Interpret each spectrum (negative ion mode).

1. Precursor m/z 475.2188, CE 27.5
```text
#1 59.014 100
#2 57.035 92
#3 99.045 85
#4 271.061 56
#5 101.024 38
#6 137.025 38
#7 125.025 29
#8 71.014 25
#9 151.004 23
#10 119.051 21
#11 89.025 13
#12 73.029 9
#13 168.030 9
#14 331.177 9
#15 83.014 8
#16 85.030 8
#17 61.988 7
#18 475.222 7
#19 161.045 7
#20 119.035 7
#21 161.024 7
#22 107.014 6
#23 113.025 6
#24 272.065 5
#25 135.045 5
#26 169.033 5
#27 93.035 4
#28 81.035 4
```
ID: Ion C22H35O11-, likely [M-H]- of C22H36O11; structure open. Class: Saccharolipids. (p = 0.95).
Peak assignments: 57.035 C3H5O-; 59.014 C2H3O2-; 71.014 C3H3O2-; 73.029 C3H5O2-; 81.035 C5H5O-; 83.014 C4H3O2-; 85.030 C4H5O2-; 89.025 C3H5O3-; 93.035 C6H5O-; 99.045 C5H7O2-; 101.024 C4H5O3-; 113.025 C5H5O3-; 119.035 C4H7O4-; 119.051 C8H7O-; 125.025 C6H5O3-; 135.045 C8H7O2-; 137.025 C7H5O3-; 161.024 C9H5O3-; 161.045 C6H9O5-; 331.177 C16H27O7-; 475.222 C22H35O11- (precursor)

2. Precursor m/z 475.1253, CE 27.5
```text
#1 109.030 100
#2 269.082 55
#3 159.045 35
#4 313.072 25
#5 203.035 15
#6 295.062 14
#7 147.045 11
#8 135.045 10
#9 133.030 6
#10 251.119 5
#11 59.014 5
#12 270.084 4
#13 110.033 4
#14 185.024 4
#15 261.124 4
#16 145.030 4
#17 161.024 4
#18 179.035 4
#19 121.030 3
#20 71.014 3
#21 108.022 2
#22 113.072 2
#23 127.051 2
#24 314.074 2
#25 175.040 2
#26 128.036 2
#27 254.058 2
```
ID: Ion C23H23O11-, likely [M-H]- of C23H24O11; structure open. (p = 0.99).
Chance of each structure for C23H24O11 [M-H]-: 16% OCC1OC(OC(CC#Cc2ccc(O)c(O)c2)=C(O)c2ccc(O)c(O)c2)C(O)C(O)C1O; 7% O=C(OC1OC(CO)C(O)C(O)C1O)C(C=Cc1ccc(O)c(O)c1)=Cc1ccc(O)c(O)c1 (in silico); 77% something else
Peak assignments: 59.014 C2H3O2-; 109.030 C6H5O2-; 133.030 C8H5O2-; 135.045 C8H7O2-; 147.045 C9H7O2-; 159.045 C10H7O2-; 203.035 C11H7O4-; 269.082 C16H13O4-; 295.062 C17H11O5-; 313.072 C17H13O6-

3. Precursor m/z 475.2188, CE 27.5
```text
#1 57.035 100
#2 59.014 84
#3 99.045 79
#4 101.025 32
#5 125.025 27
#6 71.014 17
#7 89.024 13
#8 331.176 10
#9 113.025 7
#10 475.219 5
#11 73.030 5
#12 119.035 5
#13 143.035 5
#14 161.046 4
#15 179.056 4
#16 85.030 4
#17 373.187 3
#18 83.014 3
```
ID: Ion C22H35O11-, likely [M-H]- of C22H36O11; structure open. Class: Saccharolipids. (p = 0.99).
Peak assignments: 57.035 C3H5O-; 59.014 C2H3O2-; 71.014 C3H3O2-; 73.030 C3H5O2-; 89.024 C3H5O3-; 99.045 C5H7O2-; 101.025 C4H5O3-; 113.025 C5H5O3-; 119.035 C4H7O4-; 125.025 C6H5O3-; 143.035 C6H7O4-; 161.046 C6H9O5-; 179.056 C6H11O6-; 331.176 C16H27O7-; 475.219 C22H35O11- (precursor)
